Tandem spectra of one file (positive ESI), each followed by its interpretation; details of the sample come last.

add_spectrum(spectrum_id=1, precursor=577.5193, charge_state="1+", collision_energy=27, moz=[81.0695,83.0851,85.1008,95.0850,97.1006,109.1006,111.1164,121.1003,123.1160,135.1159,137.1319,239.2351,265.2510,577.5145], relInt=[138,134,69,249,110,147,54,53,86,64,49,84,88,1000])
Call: Ion formula C37H69O4+; adduct and structure open. RT 892 s.
Fragment ions: 577.5145: precursor | 265.2510: C18H33O+ | 239.2351: C16H31O+ | 137.1319: C10H17+ | 135.1159: C10H15+ | 123.1160: C9H15+ | 121.1003: C9H13+ | 111.1164: C8H15+ | 109.1006: C8H13+ | 97.1006: C7H13+ | 95.0850: C7H11+ | 85.1008: C6H13+ | 83.0851: C6H11+ | 81.0695: C6H9+

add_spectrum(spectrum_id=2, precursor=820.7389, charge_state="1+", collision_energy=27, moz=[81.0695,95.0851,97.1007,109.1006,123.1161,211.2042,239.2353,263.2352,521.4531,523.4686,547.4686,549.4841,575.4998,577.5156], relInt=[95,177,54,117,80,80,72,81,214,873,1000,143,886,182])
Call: Level 3: TG 48:2 | C51H94O6 | [M+NH4]+. RT 888 s.
Fragment ions: 577.5156: C37H69O4+ | 575.4998: C37H67O4+ | 549.4841: C35H65O4+ | 547.4686: C35H63O4+ | 523.4686: C33H63O4+ | 521.4531: C33H61O4+ | 263.2352: C18H31O+ | 239.2353: C16H31O+ | 211.2042: C14H27O+ | 123.1161: C9H15+ | 109.1006: C8H13+ | 97.1007: C7H13+ | 95.0851: C7H11+ | 81.0695: C6H9+

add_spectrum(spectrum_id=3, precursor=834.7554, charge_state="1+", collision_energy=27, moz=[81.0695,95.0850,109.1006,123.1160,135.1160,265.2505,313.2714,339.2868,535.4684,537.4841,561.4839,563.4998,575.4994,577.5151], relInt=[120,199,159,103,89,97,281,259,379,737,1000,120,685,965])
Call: [M+NH4]+ of TG 49:2, C52H96O6 (rule-based lipid annotation). RT 901 s.
Fragment ions: 577.5151: C37H69O4+ | 575.4994: C37H67O4+ | 563.4998: C36H67O4+ | 561.4839: C36H65O4+ | 537.4841: C34H65O4+ | 535.4684: C34H63O4+ | 339.2868: C21H39O3+ | 313.2714: C19H37O3+ | 265.2505: C18H33O+ | 135.1160: C10H15+ | 123.1160: C9H15+ | 109.1006: C8H13+ | 95.0850: C7H11+ | 81.0695: C6H9+

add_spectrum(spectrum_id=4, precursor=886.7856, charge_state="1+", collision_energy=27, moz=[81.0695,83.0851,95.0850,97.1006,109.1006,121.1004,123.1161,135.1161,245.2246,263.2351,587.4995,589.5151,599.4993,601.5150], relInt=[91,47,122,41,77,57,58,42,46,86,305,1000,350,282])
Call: Level 3: TG 53:4 | C56H100O6 | [M+NH4]+. RT 903 s.
Fragment ions: 601.5150: C39H69O4+ | 599.4993: C39H67O4+ | 589.5151: C38H69O4+ | 587.4995: C38H67O4+ | 263.2351: C18H31O+ | 245.2246: C18H29+ | 135.1161: C10H15+ | 123.1161: C9H15+ | 121.1004: C9H13+ | 109.1006: C8H13+ | 97.1006: C7H13+ | 95.0850: C7H11+ | 83.0851: C6H11+ | 81.0695: C6H9+

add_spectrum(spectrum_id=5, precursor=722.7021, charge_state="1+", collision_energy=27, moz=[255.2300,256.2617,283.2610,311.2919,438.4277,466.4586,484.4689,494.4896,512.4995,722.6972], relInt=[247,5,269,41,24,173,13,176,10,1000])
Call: Tentative composition C46H92NO4+. RT 898 s.
Fragment ions: 722.6972: precursor | 494.4896: C32H64NO2+ | 484.4689: C30H62NO3+ | 466.4586: C30H60NO2+ | 438.4277: C28H56NO2+ | 311.2919: C20H39O2+ | 283.2610: C18H35O2+ | 255.2300: C16H31O2+

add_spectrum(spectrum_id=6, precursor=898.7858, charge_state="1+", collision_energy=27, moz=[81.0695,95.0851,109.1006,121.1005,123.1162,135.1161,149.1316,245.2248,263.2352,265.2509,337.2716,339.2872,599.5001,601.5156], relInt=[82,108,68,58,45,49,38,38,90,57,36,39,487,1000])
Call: triacylglycerol; TG 54:5; C57H100O6; [M+NH4]+. RT 898 s.
Fragment ions: 601.5156: C39H69O4+ | 599.5001: C39H67O4+ | 265.2509: C18H33O+ | 263.2352: C18H31O+ | 135.1161: C10H15+ | 123.1162: C9H15+ | 121.1005: C9H13+ | 109.1006: C8H13+ | 95.0851: C7H11+ | 81.0695: C6H9+

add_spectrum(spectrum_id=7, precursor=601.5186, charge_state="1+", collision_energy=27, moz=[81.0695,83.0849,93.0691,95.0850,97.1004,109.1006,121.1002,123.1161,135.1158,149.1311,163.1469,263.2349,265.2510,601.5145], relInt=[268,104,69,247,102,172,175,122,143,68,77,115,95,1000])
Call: Likely formula C39H70O5 ([M+H-H2O]+, ion C39H69O4+). RT 885 s.
Fragment ions: 601.5145: precursor | 265.2510: C18H33O+ | 263.2349: C18H31O+ | 163.1469: C12H19+ | 149.1311: C11H17+ | 135.1158: C10H15+ | 123.1161: C9H15+ | 121.1002: C9H13+ | 109.1006: C8H13+ | 97.1004: C7H13+ | 95.0850: C7H11+ | 93.0691: C7H9+ | 83.0849: C6H11+ | 81.0695: C6H9+

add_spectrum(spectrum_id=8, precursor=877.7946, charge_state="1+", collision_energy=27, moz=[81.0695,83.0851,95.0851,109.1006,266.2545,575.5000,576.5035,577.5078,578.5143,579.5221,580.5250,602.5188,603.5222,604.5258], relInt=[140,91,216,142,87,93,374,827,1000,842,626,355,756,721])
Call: Ion formula C54H105N2O6+; adduct and structure open. Another ion of the same compound would help confirm this. RT 900 s.
Fragment ions: 604.5258: C38H70NO4+ | 603.5222: C38H69NO4+• | 580.5250: C36H70NO4+ | 578.5143: C36H68NO4+ | 575.5000: C37H67O4+ | 109.1006: C8H13+ | 95.0851: C7H11+ | 83.0851: C6H11+ | 81.0695: C6H9+

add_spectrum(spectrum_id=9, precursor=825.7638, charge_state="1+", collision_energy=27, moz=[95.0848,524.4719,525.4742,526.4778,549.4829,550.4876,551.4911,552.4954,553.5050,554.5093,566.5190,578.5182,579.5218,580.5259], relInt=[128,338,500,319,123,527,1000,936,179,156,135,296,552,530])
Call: Ion formula C50H101N2O6+; adduct and structure open. Another ion of the same compound would help confirm this. RT 899 s.
Fragment ions: 580.5259: C36H70NO4+ | 554.5093: C34H68NO4+ | 552.4954: C34H66NO4+ | 549.4829: C30H65N2O6+ | 526.4778: C32H64NO4+ | 95.0848: C7H11+

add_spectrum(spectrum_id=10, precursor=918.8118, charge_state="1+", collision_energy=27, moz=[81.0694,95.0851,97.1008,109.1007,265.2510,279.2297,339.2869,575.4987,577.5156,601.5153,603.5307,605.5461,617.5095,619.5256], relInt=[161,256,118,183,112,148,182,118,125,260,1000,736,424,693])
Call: Likely formula C57H104O7 ([M+NH4]+, ion C57H108NO7+). RT 887 s.
Fragment ions: 619.5256: C39H71O5+ | 617.5095: C39H69O5+ | 605.5461: C39H73O4+ | 603.5307: C39H71O4+ | 601.5153: C39H69O4+ | 577.5156: C37H69O4+ | 575.4987: C37H67O4+ | 339.2869: C21H39O3+ | 279.2297: C18H31O2+ | 265.2510: C18H33O+ | 109.1007: C8H13+ | 97.1008: C7H13+ | 95.0851: C7H11+ | 81.0694: C6H9+

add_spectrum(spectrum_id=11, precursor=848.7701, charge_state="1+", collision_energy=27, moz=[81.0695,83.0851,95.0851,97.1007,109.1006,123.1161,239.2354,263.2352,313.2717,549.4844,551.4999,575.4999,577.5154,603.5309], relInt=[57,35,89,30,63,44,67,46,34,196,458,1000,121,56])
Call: [M+NH4]+ of TG 50:2, C53H98O6 (rule-based lipid annotation). RT 905 s.
Fragment ions: 603.5309: C39H71O4+ | 577.5154: C37H69O4+ | 575.4999: C37H67O4+ | 551.4999: C35H67O4+ | 549.4844: C35H65O4+ | 263.2352: C18H31O+ | 239.2354: C16H31O+ | 123.1161: C9H15+ | 109.1006: C8H13+ | 95.0851: C7H11+ | 81.0695: C6H9+

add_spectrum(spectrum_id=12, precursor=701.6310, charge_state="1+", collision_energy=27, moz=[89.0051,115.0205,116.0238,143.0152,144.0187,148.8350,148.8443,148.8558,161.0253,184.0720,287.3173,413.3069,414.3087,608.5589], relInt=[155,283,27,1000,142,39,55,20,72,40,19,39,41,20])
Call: Unknown. RT 902 s.

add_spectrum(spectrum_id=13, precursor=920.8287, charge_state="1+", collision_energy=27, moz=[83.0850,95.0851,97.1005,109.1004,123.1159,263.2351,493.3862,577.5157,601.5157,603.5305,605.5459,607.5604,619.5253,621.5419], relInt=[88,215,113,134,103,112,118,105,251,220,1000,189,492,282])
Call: Ion formula C57H110NO7+; adduct and structure open. RT 893 s.
Fragment ions: 621.5419: C39H73O5+ | 619.5253: C39H71O5+ | 607.5604: C39H75O4+ | 605.5459: C39H73O4+ | 603.5305: C39H71O4+ | 577.5157: C37H69O4+ | 493.3862: C30H53O5+ | 263.2351: C18H31O+ | 123.1159: C9H15+ | 109.1004: C8H13+ | 97.1005: C7H13+ | 95.0851: C7H11+ | 83.0850: C6H11+

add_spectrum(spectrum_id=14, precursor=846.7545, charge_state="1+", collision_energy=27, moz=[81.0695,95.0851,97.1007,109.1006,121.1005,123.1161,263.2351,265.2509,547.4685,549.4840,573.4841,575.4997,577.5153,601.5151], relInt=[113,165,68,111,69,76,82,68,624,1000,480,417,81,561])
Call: Lipid: TG 50:3 (C53H96O6, [M+NH4]+). RT 888 s.
Fragment ions: 601.5151: C39H69O4+ | 577.5153: C37H69O4+ | 575.4997: C37H67O4+ | 573.4841: C37H65O4+ | 549.4840: C35H65O4+ | 547.4685: C35H63O4+ | 265.2509: C18H33O+ | 263.2351: C18H31O+ | 123.1161: C9H15+ | 121.1005: C9H13+ | 109.1006: C8H13+ | 97.1007: C7H13+ | 95.0851: C7H11+ | 81.0695: C6H9+

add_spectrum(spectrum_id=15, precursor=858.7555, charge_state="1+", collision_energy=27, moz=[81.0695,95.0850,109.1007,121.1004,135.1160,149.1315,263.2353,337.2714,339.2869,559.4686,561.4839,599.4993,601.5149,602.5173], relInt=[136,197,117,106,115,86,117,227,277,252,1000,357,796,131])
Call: Lipid: TG 51:4 (C54H96O6, [M+NH4]+). RT 893 s.
Fragment ions: 601.5149: C39H69O4+ | 599.4993: C39H67O4+ | 561.4839: C36H65O4+ | 559.4686: C36H63O4+ | 339.2869: C21H39O3+ | 337.2714: C21H37O3+ | 263.2353: C18H31O+ | 149.1315: C11H17+ | 135.1160: C10H15+ | 121.1004: C9H13+ | 109.1007: C8H13+ | 95.0850: C7H11+ | 81.0695: C6H9+

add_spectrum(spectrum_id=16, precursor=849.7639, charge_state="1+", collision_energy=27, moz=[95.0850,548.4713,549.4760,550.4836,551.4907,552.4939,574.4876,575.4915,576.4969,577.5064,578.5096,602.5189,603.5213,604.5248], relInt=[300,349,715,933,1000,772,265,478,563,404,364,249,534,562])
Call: Ion formula C52H101N2O6+; adduct and structure open. Another ion of the same compound would help confirm this. RT 882 s.
Fragment ions: 604.5248: C38H70NO4+ | 603.5213: C38H69NO4+• | 578.5096: C36H68NO4+ | 577.5064: C36H67NO4+• | 576.4969: C36H66NO4+ | 552.4939: C34H66NO4+ | 95.0850: C7H11+

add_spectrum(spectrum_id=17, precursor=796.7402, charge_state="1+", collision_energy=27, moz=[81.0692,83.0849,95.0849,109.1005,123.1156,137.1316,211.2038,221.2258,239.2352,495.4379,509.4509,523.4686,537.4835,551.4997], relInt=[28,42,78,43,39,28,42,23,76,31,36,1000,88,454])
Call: triacylglycerol; TG 46:0; C49H94O6; [M+NH4]+. RT 904 s.
Fragment ions: 551.4997: C35H67O4+ | 537.4835: C34H65O4+ | 523.4686: C33H63O4+ | 239.2352: C16H31O+ | 211.2038: C14H27O+ | 109.1005: C8H13+ | 95.0849: C7H11+ | 83.0849: C6H11+

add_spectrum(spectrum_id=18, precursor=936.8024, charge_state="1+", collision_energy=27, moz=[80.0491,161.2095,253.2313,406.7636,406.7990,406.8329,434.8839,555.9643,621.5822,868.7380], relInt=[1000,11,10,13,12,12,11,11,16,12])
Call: Ion formula C58H107NNaO6+; adduct and structure open. Another ion of the same compound would help confirm this. RT 899 s.
Fragment ions: 80.0491: C5H6N+

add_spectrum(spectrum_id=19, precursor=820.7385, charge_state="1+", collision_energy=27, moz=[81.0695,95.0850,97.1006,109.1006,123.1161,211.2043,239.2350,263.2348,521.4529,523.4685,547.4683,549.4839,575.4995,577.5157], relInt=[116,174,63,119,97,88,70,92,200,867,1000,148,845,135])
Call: Level 3: TG 48:2 | C51H94O6 | [M+NH4]+. RT 895 s.
Fragment ions: 577.5157: C37H69O4+ | 575.4995: C37H67O4+ | 549.4839: C35H65O4+ | 547.4683: C35H63O4+ | 523.4685: C33H63O4+ | 521.4529: C33H61O4+ | 263.2348: C18H31O+ | 239.2350: C16H31O+ | 211.2043: C14H27O+ | 123.1161: C9H15+ | 109.1006: C8H13+ | 97.1006: C7H13+ | 95.0850: C7H11+ | 81.0695: C6H9+

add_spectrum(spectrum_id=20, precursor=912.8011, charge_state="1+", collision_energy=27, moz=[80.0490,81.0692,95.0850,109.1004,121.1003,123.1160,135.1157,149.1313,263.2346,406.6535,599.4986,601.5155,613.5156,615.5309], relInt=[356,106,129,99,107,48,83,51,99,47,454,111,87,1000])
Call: Ion formula C58H106NO6+; adduct and structure open. RT 902 s.
Fragment ions: 615.5309: C40H71O4+ | 613.5156: C40H69O4+ | 601.5155: C39H69O4+ | 599.4986: C39H67O4+ | 263.2346: C18H31O+ | 149.1313: C11H17+ | 135.1157: C10H15+ | 123.1160: C9H15+ | 121.1003: C9H13+ | 109.1004: C8H13+ | 95.0850: C7H11+ | 81.0692: C6H9+

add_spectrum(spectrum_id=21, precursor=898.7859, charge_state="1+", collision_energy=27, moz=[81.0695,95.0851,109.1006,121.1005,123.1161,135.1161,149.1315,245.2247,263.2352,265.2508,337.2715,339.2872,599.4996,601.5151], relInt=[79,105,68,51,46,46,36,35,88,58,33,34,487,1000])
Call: Lipid: TG 54:5 (C57H100O6, [M+NH4]+). RT 891 s.
Fragment ions: 601.5151: C39H69O4+ | 599.4996: C39H67O4+ | 265.2508: C18H33O+ | 263.2352: C18H31O+ | 135.1161: C10H15+ | 123.1161: C9H15+ | 121.1005: C9H13+ | 109.1006: C8H13+ | 95.0851: C7H11+ | 81.0695: C6H9+

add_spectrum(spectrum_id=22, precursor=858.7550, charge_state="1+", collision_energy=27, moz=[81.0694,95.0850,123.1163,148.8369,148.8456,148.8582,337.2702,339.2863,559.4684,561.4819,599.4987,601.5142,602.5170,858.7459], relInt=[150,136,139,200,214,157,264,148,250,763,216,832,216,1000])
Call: Level 3: TG 51:4 | C54H96O6 | [M+NH4]+. RT 904 s.
Fragment ions: 858.7459: precursor | 601.5142: C39H69O4+ | 599.4987: C39H67O4+ | 561.4819: C36H65O4+ | 559.4684: C36H63O4+ | 339.2863: C21H39O3+ | 337.2702: C21H37O3+ | 123.1163: C9H15+ | 95.0850: C7H11+ | 81.0694: C6H9+

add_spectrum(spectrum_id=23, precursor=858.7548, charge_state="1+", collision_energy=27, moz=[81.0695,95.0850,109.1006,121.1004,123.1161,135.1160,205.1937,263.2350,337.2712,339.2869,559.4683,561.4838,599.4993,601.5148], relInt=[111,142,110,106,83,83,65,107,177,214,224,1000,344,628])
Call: triacylglycerol; TG 51:4; C54H96O6; [M+NH4]+. Sum composition; the individual chains are not resolved. RT 886 s.
Fragment ions: 601.5148: C39H69O4+ | 599.4993: C39H67O4+ | 561.4838: C36H65O4+ | 559.4683: C36H63O4+ | 339.2869: C21H39O3+ | 337.2712: C21H37O3+ | 263.2350: C18H31O+ | 205.1937: C15H25+ | 135.1160: C10H15+ | 123.1161: C9H15+ | 121.1004: C9H13+ | 109.1006: C8H13+ | 95.0850: C7H11+ | 81.0695: C6H9+

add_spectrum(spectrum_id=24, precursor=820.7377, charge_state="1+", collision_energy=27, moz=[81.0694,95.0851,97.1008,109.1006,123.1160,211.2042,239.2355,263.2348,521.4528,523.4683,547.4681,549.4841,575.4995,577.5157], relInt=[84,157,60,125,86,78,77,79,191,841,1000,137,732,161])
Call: Level 3: TG 48:2 | C51H94O6 | [M+NH4]+. RT 902 s.
Fragment ions: 577.5157: C37H69O4+ | 575.4995: C37H67O4+ | 549.4841: C35H65O4+ | 547.4681: C35H63O4+ | 523.4683: C33H63O4+ | 521.4528: C33H61O4+ | 263.2348: C18H31O+ | 239.2355: C16H31O+ | 211.2042: C14H27O+ | 123.1160: C9H15+ | 109.1006: C8H13+ | 97.1008: C7H13+ | 95.0851: C7H11+ | 81.0694: C6H9+

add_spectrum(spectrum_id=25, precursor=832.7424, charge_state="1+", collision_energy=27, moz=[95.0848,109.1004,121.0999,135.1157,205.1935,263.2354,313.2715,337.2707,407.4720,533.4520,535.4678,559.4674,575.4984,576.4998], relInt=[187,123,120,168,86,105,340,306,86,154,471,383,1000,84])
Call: triacylglycerol; TG 49:3; C52H94O6; [M+NH4]+. RT 894 s.
Fragment ions: 575.4984: C37H67O4+ | 559.4674: C36H63O4+ | 535.4678: C34H63O4+ | 533.4520: C34H61O4+ | 337.2707: C21H37O3+ | 313.2715: C19H37O3+ | 263.2354: C18H31O+ | 205.1935: C15H25+ | 135.1157: C10H15+ | 121.0999: C9H13+ | 109.1004: C8H13+ | 95.0848: C7H11+

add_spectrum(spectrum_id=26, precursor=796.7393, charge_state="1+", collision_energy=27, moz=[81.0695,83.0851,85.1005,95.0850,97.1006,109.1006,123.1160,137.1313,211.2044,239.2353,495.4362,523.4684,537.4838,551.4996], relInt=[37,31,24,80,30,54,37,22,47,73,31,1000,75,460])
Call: triacylglycerol; TG 46:0; C49H94O6; [M+NH4]+. RT 897 s.
Fragment ions: 551.4996: C35H67O4+ | 537.4838: C34H65O4+ | 523.4684: C33H63O4+ | 239.2353: C16H31O+ | 211.2044: C14H27O+ | 109.1006: C8H13+ | 95.0850: C7H11+

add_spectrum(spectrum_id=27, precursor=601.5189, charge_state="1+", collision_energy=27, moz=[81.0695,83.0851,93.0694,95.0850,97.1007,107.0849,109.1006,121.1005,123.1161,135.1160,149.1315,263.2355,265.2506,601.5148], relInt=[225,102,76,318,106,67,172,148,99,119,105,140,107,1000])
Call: Likely formula C39H70O5 ([M+H-H2O]+, ion C39H69O4+). RT 898 s.
Fragment ions: 601.5148: precursor | 265.2506: C18H33O+ | 263.2355: C18H31O+ | 149.1315: C11H17+ | 135.1160: C10H15+ | 123.1161: C9H15+ | 121.1005: C9H13+ | 109.1006: C8H13+ | 107.0849: C8H11+ | 97.1007: C7H13+ | 95.0850: C7H11+ | 93.0694: C7H9+ | 83.0851: C6H11+ | 81.0695: C6H9+

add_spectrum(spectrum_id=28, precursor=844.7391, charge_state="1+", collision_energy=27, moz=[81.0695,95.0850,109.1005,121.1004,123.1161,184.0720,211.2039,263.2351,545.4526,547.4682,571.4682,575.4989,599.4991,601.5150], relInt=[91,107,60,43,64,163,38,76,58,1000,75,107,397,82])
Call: Level 3: TG 50:4 | C53H94O6 | [M+NH4]+. RT 886 s.
Fragment ions: 601.5150: C39H69O4+ | 599.4991: C39H67O4+ | 575.4989: C37H67O4+ | 571.4682: C37H63O4+ | 547.4682: C35H63O4+ | 545.4526: C35H61O4+ | 263.2351: C18H31O+ | 123.1161: C9H15+ | 121.1004: C9H13+ | 109.1005: C8H13+ | 95.0850: C7H11+ | 81.0695: C6H9+

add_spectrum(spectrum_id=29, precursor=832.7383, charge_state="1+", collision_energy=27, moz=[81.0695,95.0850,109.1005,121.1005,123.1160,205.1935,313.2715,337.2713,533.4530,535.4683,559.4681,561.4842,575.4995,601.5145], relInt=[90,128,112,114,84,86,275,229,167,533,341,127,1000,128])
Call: [M+NH4]+ of TG 49:3, C52H94O6 (rule-based lipid annotation). RT 886 s.
Fragment ions: 601.5145: C39H69O4+ | 575.4995: C37H67O4+ | 561.4842: C36H65O4+ | 559.4681: C36H63O4+ | 535.4683: C34H63O4+ | 533.4530: C34H61O4+ | 337.2713: C21H37O3+ | 313.2715: C19H37O3+ | 205.1935: C15H25+ | 123.1160: C9H15+ | 121.1005: C9H13+ | 109.1005: C8H13+ | 95.0850: C7H11+ | 81.0695: C6H9+

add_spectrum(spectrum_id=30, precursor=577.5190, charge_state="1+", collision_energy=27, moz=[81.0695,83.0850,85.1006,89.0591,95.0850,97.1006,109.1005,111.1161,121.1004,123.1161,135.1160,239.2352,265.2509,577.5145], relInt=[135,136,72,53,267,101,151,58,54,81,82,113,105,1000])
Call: Ion formula C37H69O4+; adduct and structure open. Likely class: Glycerolipids. RT 898 s.
Fragment ions: 577.5145: precursor | 265.2509: C18H33O+ | 239.2352: C16H31O+ | 135.1160: C10H15+ | 123.1161: C9H15+ | 121.1004: C9H13+ | 111.1161: C8H15+ | 109.1005: C8H13+ | 97.1006: C7H13+ | 95.0850: C7H11+ | 85.1006: C6H13+ | 83.0850: C6H11+ | 81.0695: C6H9+

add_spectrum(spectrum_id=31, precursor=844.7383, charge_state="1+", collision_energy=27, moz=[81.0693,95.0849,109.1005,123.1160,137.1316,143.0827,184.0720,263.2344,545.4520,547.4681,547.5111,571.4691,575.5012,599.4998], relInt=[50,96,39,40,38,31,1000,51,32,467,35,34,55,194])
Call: [M+NH4]+ of TG 50:4, C53H94O6 (rule-based lipid annotation). RT 894 s.
Fragment ions: 599.4998: C39H67O4+ | 575.5012: C37H67O4+ | 547.4681: C35H63O4+ | 263.2344: C18H31O+ | 95.0849: C7H11+ | 81.0693: C6H9+

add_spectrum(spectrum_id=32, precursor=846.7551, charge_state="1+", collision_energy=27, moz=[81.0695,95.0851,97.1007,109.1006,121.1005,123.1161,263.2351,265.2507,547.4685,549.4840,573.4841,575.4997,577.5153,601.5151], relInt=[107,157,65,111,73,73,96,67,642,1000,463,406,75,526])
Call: triacylglycerol; TG 50:3; C53H96O6; [M+NH4]+. RT 894 s.
Fragment ions: 601.5151: C39H69O4+ | 577.5153: C37H69O4+ | 575.4997: C37H67O4+ | 573.4841: C37H65O4+ | 549.4840: C35H65O4+ | 547.4685: C35H63O4+ | 265.2507: C18H33O+ | 263.2351: C18H31O+ | 123.1161: C9H15+ | 121.1005: C9H13+ | 109.1006: C8H13+ | 97.1007: C7H13+ | 95.0851: C7H11+ | 81.0695: C6H9+

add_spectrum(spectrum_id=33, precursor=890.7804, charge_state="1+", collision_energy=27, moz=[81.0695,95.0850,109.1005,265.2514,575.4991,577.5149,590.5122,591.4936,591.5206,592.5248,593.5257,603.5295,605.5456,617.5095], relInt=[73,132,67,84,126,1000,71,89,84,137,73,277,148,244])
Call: Likely formula C55H100O7 ([M+NH4]+, ion C55H104NO7+). Likely class: Glycerolipids. RT 883 s.
Fragment ions: 617.5095: C39H69O5+ | 605.5456: C39H73O4+ | 603.5295: C39H71O4+ | 592.5248: C37H70NO4+ | 591.4936: C37H67O5+ | 590.5122: C37H68NO4+ | 577.5149: C37H69O4+ | 575.4991: C37H67O4+ | 265.2514: C18H33O+ | 109.1005: C8H13+ | 95.0850: C7H11+ | 81.0695: C6H9+

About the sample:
Organism: Helicoverpa armigera
Instrument: Thermo Fusion Tribrid Orbitrap
Study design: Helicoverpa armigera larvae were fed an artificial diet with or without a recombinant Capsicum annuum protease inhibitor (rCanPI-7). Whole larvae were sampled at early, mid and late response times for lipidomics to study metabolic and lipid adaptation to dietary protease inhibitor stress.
Sample metadata: method: positive mode; material: whole larvae; treatment: artificial diet with rCanPI-7 protease inhibitor; medium: artificial diet; time: late response (48 h)
Project: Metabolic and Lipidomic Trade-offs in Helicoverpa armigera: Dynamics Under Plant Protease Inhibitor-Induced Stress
